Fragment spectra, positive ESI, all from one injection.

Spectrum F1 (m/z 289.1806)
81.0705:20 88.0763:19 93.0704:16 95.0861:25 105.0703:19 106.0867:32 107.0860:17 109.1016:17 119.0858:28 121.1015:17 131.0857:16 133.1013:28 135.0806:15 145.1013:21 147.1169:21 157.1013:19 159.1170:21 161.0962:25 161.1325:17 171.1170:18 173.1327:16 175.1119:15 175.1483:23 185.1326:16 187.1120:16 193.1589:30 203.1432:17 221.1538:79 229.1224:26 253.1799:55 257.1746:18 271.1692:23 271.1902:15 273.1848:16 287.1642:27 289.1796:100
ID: Ion formula C18H25O3+; adduct and structure open. (p = 0.92). Elutes at 582 s.
Peaks:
- 289.1796 C18H25O3+ precursor
- 271.1692 C18H23O2+ loss of H2O
- 229.1224 C15H17O2+ loss of C3H8O
- 221.1538 C14H21O2+ loss of C4H4O
- 203.1432 C14H19O+ loss of C4H6O2
- 193.1589 C13H21O+ loss of C5H4O2
- 187.1120 C13H15O+ loss of C5H10O2
- 185.1326 C14H17+ loss of C4H8O3
- 175.1483 C13H19+ loss of C5H6O3
- 175.1119 C12H15O+ loss of C6H10O2
- 173.1327 C13H17+ loss of C5H8O3
- 171.1170 C13H15+ loss of C5H10O3
- 161.1325 C12H17+ loss of C6H8O3
- 161.0962 C11H13O+ loss of C7H12O2
- 159.1170 C12H15+ loss of C6H10O3
- 157.1013 C12H13+ loss of C6H12O3
- 147.1169 C11H15+ loss of C7H10O3
- 145.1013 C11H13+ loss of C7H12O3
- 135.0806 C9H11O+ loss of C9H14O2
- 133.1013 C10H13+ loss of C8H12O3
- 131.0857 C10H11+ loss of C8H14O3
- 121.1015 C9H13+ loss of C9H12O3
- 119.0858 C9H11+ loss of C9H14O3
- 109.1016 C8H13+ loss of C10H12O3
- 107.0860 C8H11+ loss of C10H14O3
- 105.0703 C8H9+ loss of C10H16O3
- 95.0861 C7H11+ loss of C11H14O3
- 93.0704 C7H9+ loss of C11H16O3
- 81.0705 C6H9+

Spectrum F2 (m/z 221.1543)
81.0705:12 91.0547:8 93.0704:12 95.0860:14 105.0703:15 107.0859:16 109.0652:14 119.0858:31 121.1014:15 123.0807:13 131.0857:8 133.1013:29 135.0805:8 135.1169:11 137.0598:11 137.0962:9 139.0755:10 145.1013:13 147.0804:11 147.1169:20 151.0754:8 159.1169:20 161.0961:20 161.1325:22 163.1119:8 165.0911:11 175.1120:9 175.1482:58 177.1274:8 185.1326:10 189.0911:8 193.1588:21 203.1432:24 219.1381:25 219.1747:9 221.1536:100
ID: Ion formula C14H21O2+; adduct and structure open. (p = 1.00) May be an in-source fragment of F1. Elutes at 579 s.
Peaks:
- 221.1536 C14H21O2+ precursor
- 203.1432 C14H19O+ loss of H2O
- 193.1588 C13H21O+ loss of CO
- 185.1326 C14H17+ loss of 2 H2O
- 177.1274 C12H17O+ loss of C2H4O
- 175.1482 C13H19+ loss of CH2O2
- 175.1120 C12H15O+ loss of C2H6O
- 165.0911 C10H13O2+ loss of C4H8
- 163.1119 C11H15O+ loss of C3H6O
- 161.1325 C12H17+ loss of C2H4O2
- 161.0961 C11H13O+ loss of C3H8O
- 159.1169 C12H15+ loss of C2H6O2
- 151.0754 C9H11O2+ loss of C5H10
- 147.1169 C11H15+ loss of C3H6O2
- 147.0804 C10H11O+ loss of C4H10O
- 145.1013 C11H13+ loss of C3H8O2
- 139.0755 C8H11O2+ loss of C6H10
- 137.0962 C9H13O+ loss of C5H8O
- 137.0598 C8H9O2+ loss of C6H12
- 135.1169 C10H15+ loss of C4H6O2
- 135.0805 C9H11O+ loss of C5H10O
- 133.1013 C10H13+ loss of C4H8O2
- 131.0857 C10H11+ loss of C4H10O2
- 123.0807 C8H11O+ loss of C6H10O
- 121.1014 C9H13+ loss of C5H8O2
- 119.0858 C9H11+ loss of C5H10O2
- 109.0652 C7H9O+ loss of C7H12O
- 107.0859 C8H11+ loss of C6H10O2
- 105.0703 C8H9+ loss of C6H12O2
- 95.0860 C7H11+ loss of C7H10O2
- 93.0704 C7H9+ loss of C7H12O2
- 91.0547 C7H7+ loss of C7H14O2
- 81.0705 C6H9+ loss of C8H12O2

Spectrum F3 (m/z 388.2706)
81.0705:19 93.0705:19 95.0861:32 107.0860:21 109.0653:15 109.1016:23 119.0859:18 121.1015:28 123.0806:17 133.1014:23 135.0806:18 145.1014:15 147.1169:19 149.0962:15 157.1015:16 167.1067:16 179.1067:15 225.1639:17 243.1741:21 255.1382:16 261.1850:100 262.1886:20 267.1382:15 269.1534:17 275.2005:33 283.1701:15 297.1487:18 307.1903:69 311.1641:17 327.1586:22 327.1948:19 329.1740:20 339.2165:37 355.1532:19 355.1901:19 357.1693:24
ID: C20H38NO6+; most likely C20H34O6 as [M+NH4]+. No structure assigned. (p = 0.98). Elutes at 582 s.
Peaks:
- 339.2165 C19H31O5+ loss of CH7NO
- 307.1903 C18H27O4+ loss of C2H11NO2
- 275.2005 C18H27O2+ loss of C2H11NO4
- 261.1850 C17H25O2+ loss of C3H13NO4
- 243.1741 C17H23O+ loss of C3H15NO5
- 225.1639 C17H21+ loss of C3H17NO6
- 179.1067 C11H15O2+
- 167.1067 C10H15O2+
- 157.1015 C12H13+
- 149.0962 C10H13O+
- 147.1169 C11H15+
- 145.1014 C11H13+
- 135.0806 C9H11O+
- 133.1014 C10H13+
- 123.0806 C8H11O+
- 121.1015 C9H13+
- 119.0859 C9H11+
- 109.1016 C8H13+
- 109.0653 C7H9O+
- 107.0860 C8H11+
- 95.0861 C7H11+
- 93.0705 C7H9+
- 81.0705 C6H9+

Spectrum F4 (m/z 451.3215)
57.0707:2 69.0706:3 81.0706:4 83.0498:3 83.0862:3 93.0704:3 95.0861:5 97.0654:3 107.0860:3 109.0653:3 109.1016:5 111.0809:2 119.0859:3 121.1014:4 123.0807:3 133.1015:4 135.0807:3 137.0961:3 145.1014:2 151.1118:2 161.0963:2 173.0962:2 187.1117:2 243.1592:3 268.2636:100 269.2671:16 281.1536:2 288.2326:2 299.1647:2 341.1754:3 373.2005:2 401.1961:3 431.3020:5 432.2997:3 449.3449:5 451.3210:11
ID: Unknown. Elutes at 580 s.

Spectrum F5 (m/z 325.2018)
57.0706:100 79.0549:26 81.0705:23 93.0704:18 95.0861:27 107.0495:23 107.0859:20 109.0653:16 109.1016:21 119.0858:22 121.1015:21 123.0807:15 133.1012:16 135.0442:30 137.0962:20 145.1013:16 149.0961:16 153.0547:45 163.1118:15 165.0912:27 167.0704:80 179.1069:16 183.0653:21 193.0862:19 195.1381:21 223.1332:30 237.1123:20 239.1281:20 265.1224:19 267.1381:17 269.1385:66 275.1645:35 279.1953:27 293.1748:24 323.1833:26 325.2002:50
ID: Ion formula C18H29O5+; adduct and structure open. (p = 0.99). Elutes at 579 s.
Peaks:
- 325.2002 C18H29O5+ precursor
- 293.1748 C17H25O4+ loss of CH4O
- 279.1953 C17H27O3+ loss of CH2O2
- 275.1645 C17H23O3+ loss of CH6O2
- 269.1385 C14H21O5+ loss of C4H8
- 239.1281 C13H19O4+ loss of C5H10O
- 237.1123 C13H17O4+ loss of C5H12O
- 223.1332 C13H19O3+ loss of C5H10O2
- 195.1381 C12H19O2+ loss of C6H10O3
- 193.0862 C11H13O3+ loss of C7H16O2
- 183.0653 C9H11O4+ loss of C9H18O
- 179.1069 C11H15O2+ loss of C7H14O3
- 167.0704 C9H11O3+ loss of C9H18O2
- 165.0912 C10H13O2+ loss of C8H16O3
- 163.1118 C11H15O+ loss of C7H14O4
- 153.0547 C8H9O3+ loss of C10H20O2
- 149.0961 C10H13O+ loss of C8H16O4
- 145.1013 C11H13+ loss of C7H16O5
- 137.0962 C9H13O+ loss of C9H16O4
- 135.0442 C8H7O2+ loss of C10H22O3
- 133.1012 C10H13+ loss of C8H16O5
- 123.0807 C8H11O+
- 121.1015 C9H13+
- 119.0858 C9H11+
- 109.1016 C8H13+
- 109.0653 C7H9O+
- 107.0859 C8H11+
- 107.0495 C7H7O+
- 95.0861 C7H11+
- 93.0704 C7H9+
- 81.0705 C6H9+
- 79.0549 C6H7+
- 57.0706 C4H9+

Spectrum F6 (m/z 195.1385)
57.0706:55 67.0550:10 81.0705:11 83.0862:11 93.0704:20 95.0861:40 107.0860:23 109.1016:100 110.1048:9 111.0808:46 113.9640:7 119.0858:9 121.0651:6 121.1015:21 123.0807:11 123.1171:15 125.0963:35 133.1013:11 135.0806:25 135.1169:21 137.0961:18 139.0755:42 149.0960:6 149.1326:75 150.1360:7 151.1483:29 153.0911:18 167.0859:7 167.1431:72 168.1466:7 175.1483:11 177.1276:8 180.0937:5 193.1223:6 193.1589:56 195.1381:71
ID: Ion formula C12H19O2+; adduct and structure open. (p = 1.00). Elutes at 577 s.
Peaks:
- 195.1381 C12H19O2+ precursor
- 177.1276 C12H17O+ loss of H2O
- 167.1431 C11H19O+ loss of CO
- 153.0911 C9H13O2+ loss of C3H6
- 151.1483 C11H19+ loss of CO2
- 149.1326 C11H17+ loss of CH2O2
- 149.0960 C10H13O+ loss of C2H6O
- 139.0755 C8H11O2+ loss of C4H8
- 137.0961 C9H13O+ loss of C3H6O
- 135.1169 C10H15+ loss of C2H4O2
- 135.0806 C9H11O+ loss of C3H8O
- 133.1013 C10H13+ loss of C2H6O2
- 125.0963 C8H13O+ loss of C4H6O
- 123.1171 C9H15+ loss of C3H4O2
- 123.0807 C8H11O+ loss of C4H8O
- 121.1015 C9H13+ loss of C3H6O2
- 121.0651 C8H9O+ loss of C4H10O
- 119.0858 C9H11+ loss of C3H8O2
- 111.0808 C7H11O+ loss of C5H8O
- 109.1016 C8H13+ loss of C4H6O2
- 107.0860 C8H11+ loss of C4H8O2
- 95.0861 C7H11+ loss of C5H8O2
- 93.0704 C7H9+ loss of C5H10O2
- 83.0862 C6H11+ loss of C6H8O2
- 81.0705 C6H9+ loss of C6H10O2
- 67.0550 C5H7+ loss of C7H12O2
- 57.0706 C4H9+ loss of C8H10O2

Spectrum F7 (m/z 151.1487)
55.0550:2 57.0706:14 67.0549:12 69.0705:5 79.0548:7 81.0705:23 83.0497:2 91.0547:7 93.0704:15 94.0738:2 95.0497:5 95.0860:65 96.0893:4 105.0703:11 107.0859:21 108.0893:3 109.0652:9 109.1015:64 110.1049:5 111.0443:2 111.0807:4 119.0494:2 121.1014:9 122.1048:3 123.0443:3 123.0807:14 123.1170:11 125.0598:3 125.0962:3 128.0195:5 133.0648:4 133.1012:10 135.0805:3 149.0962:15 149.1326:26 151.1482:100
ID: Ion formula C11H19+; adduct and structure open. (p = 1.00). Elutes at 578 s.
Peaks:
- 151.1482 C11H19+ precursor
- 123.1170 C9H15+ loss of C2H4
- 121.1014 C9H13+ loss of C2H6
- 109.1015 C8H13+ loss of C3H6
- 107.0859 C8H11+ loss of C3H8
- 95.0860 C7H11+ loss of C4H8
- 93.0704 C7H9+ loss of C4H10
- 81.0705 C6H9+ loss of C5H10
- 79.0548 C6H7+ loss of C5H12
- 69.0705 C5H9+ loss of C6H10
- 67.0549 C5H7+ loss of C6H12
- 57.0706 C4H9+ loss of C7H10

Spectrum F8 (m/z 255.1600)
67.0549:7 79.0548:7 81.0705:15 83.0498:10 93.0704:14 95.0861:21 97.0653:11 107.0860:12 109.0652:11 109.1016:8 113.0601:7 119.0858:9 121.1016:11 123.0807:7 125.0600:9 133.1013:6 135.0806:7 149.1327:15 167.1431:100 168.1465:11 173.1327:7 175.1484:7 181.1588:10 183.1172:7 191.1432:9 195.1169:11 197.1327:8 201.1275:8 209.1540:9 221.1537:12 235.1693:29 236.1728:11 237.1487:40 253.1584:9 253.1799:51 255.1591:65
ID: Ion formula C14H23O4+; adduct and structure open. (p = 1.00). Elutes at 580 s.
Peaks:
- 255.1591 C14H23O4+ precursor
- 237.1487 C14H21O3+ loss of H2O
- 209.1540 C13H21O2+ loss of CH2O2
- 201.1275 C14H17O+ loss of 3 H2O
- 191.1432 C13H19O+ loss of CH2O2 + H2O
- 183.1172 C14H15+ loss of H8O4
- 181.1588 C12H21O+ loss of C2H2O3
- 175.1484 C13H19+ loss of CH4O4
- 173.1327 C13H17+ loss of CH6O4
- 167.1431 C11H19O+ loss of C3H4O3
- 149.1327 C11H17+ loss of C3H6O4
- 135.0806 C9H11O+ loss of C5H12O3
- 133.1013 C10H13+ loss of C4H10O4
- 125.0600 C7H9O2+ loss of C7H14O2
- 123.0807 C8H11O+ loss of C6H12O3
- 121.1016 C9H13+ loss of C5H10O4
- 119.0858 C9H11+ loss of C5H12O4
- 113.0601 C6H9O2+ loss of C8H14O2
- 109.1016 C8H13+ loss of C6H10O4
- 109.0652 C7H9O+ loss of C7H14O3
- 107.0860 C8H11+ loss of C6H12O4
- 97.0653 C6H9O+ loss of C8H14O3
- 95.0861 C7H11+ loss of C7H12O4
- 93.0704 C7H9+ loss of C7H14O4
- 83.0498 C5H7O+ loss of C9H16O3
- 81.0705 C6H9+ loss of C8H14O4
- 79.0548 C6H7+ loss of C8H16O4
- 67.0549 C5H7+ loss of C9H16O4

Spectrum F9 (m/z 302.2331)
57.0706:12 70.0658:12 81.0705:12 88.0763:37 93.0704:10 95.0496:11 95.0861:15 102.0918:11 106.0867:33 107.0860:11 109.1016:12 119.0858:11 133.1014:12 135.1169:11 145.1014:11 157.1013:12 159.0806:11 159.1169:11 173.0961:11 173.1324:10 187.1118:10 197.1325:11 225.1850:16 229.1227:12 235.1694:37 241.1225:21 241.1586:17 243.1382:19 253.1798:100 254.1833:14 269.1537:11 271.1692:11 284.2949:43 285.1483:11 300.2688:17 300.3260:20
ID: Ion formula C16H32NO4+; adduct and structure open. (p = 0.99). Elutes at 578 s.
Peaks:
- 253.1798 C15H25O3+ loss of CH7NO
- 235.1694 C15H23O2+ loss of CH9NO2
- 225.1850 C14H25O2+ loss of C2H7NO2
- 173.1324 C13H17+ loss of C3H15NO4
- 159.1169 C12H15+ loss of C4H17NO4
- 159.0806 C11H11O+ loss of C5H21NO3
- 157.1013 C12H13+ loss of C4H19NO4
- 145.1014 C11H13+ loss of C5H19NO4
- 135.1169 C10H15+ loss of C6H17NO4
- 133.1014 C10H13+ loss of C6H19NO4
- 119.0858 C9H11+ loss of C7H21NO4
- 109.1016 C8H13+ loss of C8H19NO4
- 107.0860 C8H11+ loss of C8H21NO4
- 95.0861 C7H11+
- 95.0496 C6H7O+
- 93.0704 C7H9+
- 81.0705 C6H9+
- 57.0706 C4H9+

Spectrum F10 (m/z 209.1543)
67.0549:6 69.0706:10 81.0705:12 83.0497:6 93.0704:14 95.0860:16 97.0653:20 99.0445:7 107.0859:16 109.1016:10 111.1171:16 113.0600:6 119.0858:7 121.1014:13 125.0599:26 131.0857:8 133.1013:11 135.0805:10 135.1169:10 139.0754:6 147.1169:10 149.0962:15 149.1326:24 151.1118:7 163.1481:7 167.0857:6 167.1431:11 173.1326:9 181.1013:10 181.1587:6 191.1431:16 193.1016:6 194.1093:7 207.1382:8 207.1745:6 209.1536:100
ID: Ion formula C13H21O2+; adduct and structure open. (p = 1.00). Elutes at 580 s.
Peaks:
- 209.1536 C13H21O2+ precursor
- 191.1431 C13H19O+ loss of H2O
- 181.1587 C12H21O+ loss of CO
- 173.1326 C13H17+ loss of 2 H2O
- 167.1431 C11H19O+ loss of C2H2O
- 163.1481 C12H19+ loss of CH2O2
- 151.1118 C10H15O+ loss of C3H6O
- 149.1326 C11H17+ loss of C2H4O2
- 149.0962 C10H13O+ loss of C3H8O
- 147.1169 C11H15+ loss of C2H6O2
- 139.0754 C8H11O2+ loss of C5H10
- 135.1169 C10H15+ loss of C3H6O2
- 135.0805 C9H11O+ loss of C4H10O
- 133.1013 C10H13+ loss of C3H8O2
- 131.0857 C10H11+ loss of C3H10O2
- 125.0599 C7H9O2+ loss of C6H12
- 121.1014 C9H13+ loss of C4H8O2
- 119.0858 C9H11+ loss of C4H10O2
- 113.0600 C6H9O2+ loss of C7H12
- 111.1171 C8H15+ loss of C5H6O2
- 109.1016 C8H13+ loss of C5H8O2
- 107.0859 C8H11+ loss of C5H10O2
- 99.0445 C5H7O2+ loss of C8H14
- 97.0653 C6H9O+ loss of C7H12O
- 95.0860 C7H11+ loss of C6H10O2
- 93.0704 C7H9+ loss of C6H12O2
- 83.0497 C5H7O+ loss of C8H14O
- 81.0705 C6H9+ loss of C7H12O2
- 69.0706 C5H9+ loss of C8H12O2
- 67.0549 C5H7+ loss of C8H14O2

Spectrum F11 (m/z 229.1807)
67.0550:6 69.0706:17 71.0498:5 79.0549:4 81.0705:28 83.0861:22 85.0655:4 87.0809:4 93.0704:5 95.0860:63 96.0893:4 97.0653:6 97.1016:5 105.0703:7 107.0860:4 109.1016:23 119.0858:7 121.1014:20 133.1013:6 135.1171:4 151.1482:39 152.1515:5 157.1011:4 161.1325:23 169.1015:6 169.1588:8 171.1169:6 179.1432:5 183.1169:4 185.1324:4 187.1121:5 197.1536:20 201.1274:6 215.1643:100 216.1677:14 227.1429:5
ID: C13H25O3+; most likely C13H24O3 as [M+H]+. No structure assigned. Likely class: Fatty Acyls. (p = 0.98). Elutes at 582 s.
Peaks:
- 215.1643 C12H23O3+ loss of CH2
- 197.1536 C12H21O2+ loss of CH4O
- 179.1432 C12H19O+ loss of CH6O2
- 169.1588 C11H21O+ loss of C2H4O2
- 161.1325 C12H17+ loss of CH8O3
- 151.1482 C11H19+ loss of C2H6O3
- 135.1171 C10H15+ loss of C3H10O3
- 133.1013 C10H13+ loss of C3H12O3
- 121.1014 C9H13+ loss of C4H12O3
- 119.0858 C9H11+ loss of C4H14O3
- 109.1016 C8H13+ loss of C5H12O3
- 105.0703 C8H9+ loss of C5H16O3
- 97.1016 C7H13+ loss of C6H12O3
- 97.0653 C6H9O+ loss of C7H16O2
- 95.0860 C7H11+ loss of C6H14O3
- 93.0704 C7H9+ loss of C6H16O3
- 83.0861 C6H11+ loss of C7H14O3
- 81.0705 C6H9+ loss of C7H16O3
- 71.0498 C4H7O+ loss of C9H18O2
- 69.0706 C5H9+ loss of C8H16O3
- 67.0550 C5H7+ loss of C8H18O3

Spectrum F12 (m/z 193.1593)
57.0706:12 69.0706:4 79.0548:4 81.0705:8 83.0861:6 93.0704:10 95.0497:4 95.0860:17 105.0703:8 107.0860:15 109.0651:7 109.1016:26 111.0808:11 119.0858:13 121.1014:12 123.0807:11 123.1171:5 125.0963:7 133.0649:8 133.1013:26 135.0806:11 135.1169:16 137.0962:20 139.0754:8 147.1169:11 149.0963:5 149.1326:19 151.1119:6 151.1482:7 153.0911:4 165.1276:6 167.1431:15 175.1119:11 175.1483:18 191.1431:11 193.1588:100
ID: Ion formula C13H21O+; adduct and structure open. (p = 1.00). Elutes at 578 s.
Peaks:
- 193.1588 C13H21O+ precursor
- 175.1483 C13H19+ loss of H2O
- 167.1431 C11H19O+ loss of C2H2
- 165.1276 C11H17O+ loss of C2H4
- 151.1482 C11H19+ loss of C2H2O
- 151.1119 C10H15O+ loss of C3H6
- 149.1326 C11H17+ loss of C2H4O
- 149.0963 C10H13O+ loss of C3H8
- 147.1169 C11H15+ loss of C2H6O
- 137.0962 C9H13O+ loss of C4H8
- 135.1169 C10H15+ loss of C3H6O
- 135.0806 C9H11O+ loss of C4H10
- 133.1013 C10H13+ loss of C3H8O
- 125.0963 C8H13O+ loss of C5H8
- 123.1171 C9H15+ loss of C4H6O
- 123.0807 C8H11O+ loss of C5H10
- 121.1014 C9H13+ loss of C4H8O
- 119.0858 C9H11+ loss of C4H10O
- 111.0808 C7H11O+ loss of C6H10
- 109.1016 C8H13+ loss of C5H8O
- 109.0651 C7H9O+ loss of C6H12
- 107.0860 C8H11+ loss of C5H10O
- 105.0703 C8H9+ loss of C5H12O
- 95.0860 C7H11+ loss of C6H10O
- 95.0497 C6H7O+ loss of C7H14
- 93.0704 C7H9+ loss of C6H12O
- 83.0861 C6H11+ loss of C7H10O
- 81.0705 C6H9+ loss of C7H12O
- 79.0548 C6H7+ loss of C7H14O
- 69.0706 C5H9+ loss of C8H12O
- 57.0706 C4H9+ loss of C9H12O

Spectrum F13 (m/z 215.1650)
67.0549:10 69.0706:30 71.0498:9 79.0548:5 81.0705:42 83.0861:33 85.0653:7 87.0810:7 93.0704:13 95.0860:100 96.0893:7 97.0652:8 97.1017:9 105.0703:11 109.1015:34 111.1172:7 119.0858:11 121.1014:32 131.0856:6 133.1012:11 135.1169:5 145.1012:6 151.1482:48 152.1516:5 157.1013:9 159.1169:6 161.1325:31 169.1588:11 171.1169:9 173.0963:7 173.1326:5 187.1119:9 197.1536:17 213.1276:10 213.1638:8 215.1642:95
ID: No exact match. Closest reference: Dodecanedioic acid, O=C(O)CCCCCCCCCCC(=O)O ([M+H-H2O]+ 213.1485), shifted by +2.0157 (+H2). Ion formula C12H23O3+. Treat the relationship as a lead only. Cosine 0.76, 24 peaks. Possibly an in-source product of F11. Elutes at 582 s.
Peaks:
- 215.1642 C12H23O3+ precursor
- 169.1588 C11H21O+ loss of CH2O2
- 161.1325 C12H17+ loss of 3 H2O
- 151.1482 C11H19+ loss of CH2O2 + H2O
- 135.1169 C10H15+ loss of C2H8O3
- 133.1012 C10H13+ loss of C2H10O3
- 131.0856 C10H11+ loss of C2H12O3
- 121.1014 C9H13+ loss of C3H10O3
- 119.0858 C9H11+ loss of C3H12O3
- 111.1172 C8H15+ loss of C4H8O3
- 109.1015 C8H13+ loss of C4H10O3
- 105.0703 C8H9+ loss of C4H14O3
- 97.1017 C7H13+ loss of C5H10O3
- 97.0652 C6H9O+ loss of C6H14O2
- 95.0860 C7H11+ loss of C5H12O3
- 93.0704 C7H9+ loss of C5H14O3
- 87.0810 C5H11O+ loss of C7H12O2
- 85.0653 C5H9O+ loss of C7H14O2
- 83.0861 C6H11+ loss of C6H12O3
- 81.0705 C6H9+ loss of C6H14O3
- 79.0548 C6H7+ loss of C6H16O3
- 71.0498 C4H7O+ loss of C8H16O2
- 69.0706 C5H9+ loss of C7H14O3
- 67.0549 C5H7+ loss of C7H16O3

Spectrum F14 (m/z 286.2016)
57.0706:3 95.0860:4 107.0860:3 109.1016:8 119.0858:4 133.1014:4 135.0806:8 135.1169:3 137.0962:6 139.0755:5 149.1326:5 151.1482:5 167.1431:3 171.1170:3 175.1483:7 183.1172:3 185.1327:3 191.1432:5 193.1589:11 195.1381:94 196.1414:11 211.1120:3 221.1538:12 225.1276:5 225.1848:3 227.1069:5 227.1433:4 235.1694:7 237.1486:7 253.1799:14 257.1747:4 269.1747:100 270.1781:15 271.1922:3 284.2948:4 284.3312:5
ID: Ion formula C15H28NO4+; adduct and structure open. (p = 1.00). Elutes at 577 s.
Peaks:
- 269.1747 C15H25O4+ loss of NH3
- 237.1486 C14H21O3+ loss of CH7NO
- 221.1538 C14H21O2+ loss of CH7NO2
- 195.1381 C12H19O2+ loss of C3H9NO2
- 193.1589 C13H21O+ loss of C2H7NO3
- 191.1432 C13H19O+ loss of C2H9NO3
- 175.1483 C13H19+ loss of C2H9NO4
- 151.1482 C11H19+ loss of C4H9NO4
- 149.1326 C11H17+ loss of C4H11NO4
- 139.0755 C8H11O2+ loss of C7H17NO2
- 137.0962 C9H13O+ loss of C6H15NO3
- 135.0806 C9H11O+ loss of C6H17NO3
- 109.1016 C8H13+ loss of C7H15NO4
- 95.0860 C7H11+ loss of C8H17NO4

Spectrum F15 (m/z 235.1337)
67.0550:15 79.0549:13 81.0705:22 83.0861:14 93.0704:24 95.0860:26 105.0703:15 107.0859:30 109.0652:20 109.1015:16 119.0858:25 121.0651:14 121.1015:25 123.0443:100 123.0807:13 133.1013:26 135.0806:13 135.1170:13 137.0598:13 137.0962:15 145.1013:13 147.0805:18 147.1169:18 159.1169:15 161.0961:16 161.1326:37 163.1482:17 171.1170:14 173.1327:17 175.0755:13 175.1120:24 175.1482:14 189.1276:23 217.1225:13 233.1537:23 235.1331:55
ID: Ion formula C14H19O3+; adduct and structure open. (p = 1.00). Elutes at 583 s.
Peaks:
- 235.1331 C14H19O3+ precursor
- 217.1225 C14H17O2+ loss of H2O
- 189.1276 C13H17O+ loss of CH2O2
- 175.1120 C12H15O+ loss of C2H4O2
- 175.0755 C11H11O2+ loss of C3H8O
- 173.1327 C13H17+ loss of CH2O3
- 171.1170 C13H15+ loss of CH2O2 + H2O
- 163.1482 C12H19+ loss of C2O3
- 161.1326 C12H17+ loss of C2H2O3
- 161.0961 C11H13O+ loss of C3H6O2
- 159.1169 C12H15+ loss of C2H4O3
- 147.1169 C11H15+ loss of C3H4O3
- 147.0805 C10H11O+ loss of C4H8O2
- 145.1013 C11H13+ loss of C3H6O3
- 137.0962 C9H13O+ loss of C5H6O2
- 137.0598 C8H9O2+ loss of C6H10O
- 135.1170 C10H15+ loss of C4H4O3
- 135.0806 C9H11O+ loss of C5H8O2
- 133.1013 C10H13+ loss of C4H6O3
- 123.0807 C8H11O+ loss of C6H8O2
- 123.0443 C7H7O2+ loss of C7H12O
- 121.1015 C9H13+ loss of C5H6O3
- 121.0651 C8H9O+ loss of C6H10O2
- 119.0858 C9H11+ loss of C5H8O3
- 109.1015 C8H13+ loss of C6H6O3
- 109.0652 C7H9O+ loss of C7H10O2
- 107.0859 C8H11+ loss of C6H8O3
- 105.0703 C8H9+ loss of C6H10O3
- 95.0860 C7H11+ loss of C7H8O3
- 93.0704 C7H9+ loss of C7H10O3
- 83.0861 C6H11+ loss of C8H8O3
- 81.0705 C6H9+ loss of C8H10O3
- 79.0549 C6H7+ loss of C8H12O3
- 67.0550 C5H7+ loss of C9H12O3

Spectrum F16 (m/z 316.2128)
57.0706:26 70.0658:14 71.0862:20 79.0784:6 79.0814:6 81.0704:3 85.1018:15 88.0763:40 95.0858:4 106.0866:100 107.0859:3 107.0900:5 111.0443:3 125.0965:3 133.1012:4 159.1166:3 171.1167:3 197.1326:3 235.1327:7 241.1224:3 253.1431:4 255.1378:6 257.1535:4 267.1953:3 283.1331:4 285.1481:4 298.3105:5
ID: Ion formula C16H30NO5+; adduct and structure open. (p = 0.99). Elutes at 583 s.
Peaks:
- 253.1431 C14H21O4+ loss of C2H9NO
- 235.1327 C14H19O3+ loss of C2H11NO2
- 133.1012 C10H13+ loss of C6H17NO5
- 95.0858 C7H11+
- 85.1018 C6H13+
- 71.0862 C5H11+
- 57.0706 C4H9+

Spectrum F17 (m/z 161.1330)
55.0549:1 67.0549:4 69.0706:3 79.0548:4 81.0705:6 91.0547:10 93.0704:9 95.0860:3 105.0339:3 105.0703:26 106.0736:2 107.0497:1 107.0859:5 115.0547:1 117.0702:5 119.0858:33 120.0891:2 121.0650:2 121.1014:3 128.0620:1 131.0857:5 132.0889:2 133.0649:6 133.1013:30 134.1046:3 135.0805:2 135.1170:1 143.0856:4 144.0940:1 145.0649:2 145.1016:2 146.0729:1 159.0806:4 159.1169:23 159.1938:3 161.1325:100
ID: Ion formula C12H17+; adduct and structure open. (p = 0.99). Elutes at 583 s.
Peaks:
- 161.1325 C12H17+ precursor
- 145.1016 C11H13+ loss of CH4
- 135.1170 C10H15+ loss of C2H2
- 133.1013 C10H13+ loss of C2H4
- 131.0857 C10H11+ loss of C2H6
- 121.1014 C9H13+ loss of C3H4
- 119.0858 C9H11+ loss of C3H6
- 117.0702 C9H9+ loss of C3H8
- 107.0859 C8H11+ loss of C4H6
- 105.0703 C8H9+ loss of C4H8
- 95.0860 C7H11+ loss of C5H6
- 93.0704 C7H9+ loss of C5H8
- 91.0547 C7H7+ loss of C5H10
- 81.0705 C6H9+ loss of C6H8
- 79.0548 C6H7+ loss of C6H10
- 69.0706 C5H9+ loss of C7H8
- 67.0549 C5H7+ loss of C7H10

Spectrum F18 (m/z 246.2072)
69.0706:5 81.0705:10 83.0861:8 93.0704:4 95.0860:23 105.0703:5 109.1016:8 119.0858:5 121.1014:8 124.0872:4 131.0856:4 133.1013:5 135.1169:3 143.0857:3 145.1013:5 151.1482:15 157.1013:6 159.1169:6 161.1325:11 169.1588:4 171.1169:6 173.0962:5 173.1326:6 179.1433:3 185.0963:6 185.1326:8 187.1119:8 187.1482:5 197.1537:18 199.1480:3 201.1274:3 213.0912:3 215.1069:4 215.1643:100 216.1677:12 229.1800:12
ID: C13H28NO3+; most likely C13H24O3 as [M+NH4]+. No structure assigned. (p = 0.93). Elutes at 582 s.
Candidates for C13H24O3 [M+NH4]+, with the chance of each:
- methyl 11-oxododecanoate, COC(=O)CCCCCCCCCC(C)=O: 0.12
- not listed: 0.88
Peaks:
- 229.1800 C13H25O3+ loss of NH3
- 215.1643 C12H23O3+ loss of CH5N
- 197.1537 C12H21O2+ loss of CH7NO
- 169.1588 C11H21O+ loss of C2H7NO2
- 161.1325 C12H17+ loss of CH11NO3
- 151.1482 C11H19+ loss of C2H9NO3
- 133.1013 C10H13+ loss of C3H15NO3
- 131.0856 C10H11+ loss of C3H17NO3
- 121.1014 C9H13+ loss of C4H15NO3
- 119.0858 C9H11+ loss of C4H17NO3
- 109.1016 C8H13+ loss of C5H15NO3
- 105.0703 C8H9+ loss of C5H19NO3
- 95.0860 C7H11+ loss of C6H17NO3
- 93.0704 C7H9+ loss of C6H19NO3
- 83.0861 C6H11+ loss of C7H17NO3
- 81.0705 C6H9+ loss of C7H19NO3
- 69.0706 C5H9+ loss of C8H19NO3

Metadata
Listed for the study as a whole: Synechococcus, environmental samples
MS platform: Q Exactive HF-X
Preparation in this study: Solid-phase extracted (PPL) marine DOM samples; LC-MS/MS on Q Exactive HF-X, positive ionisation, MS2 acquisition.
Method: positive mode, MS2, Q Exactive HF-X
Title: DOM Interlab-LCMS 2021 - lab 18
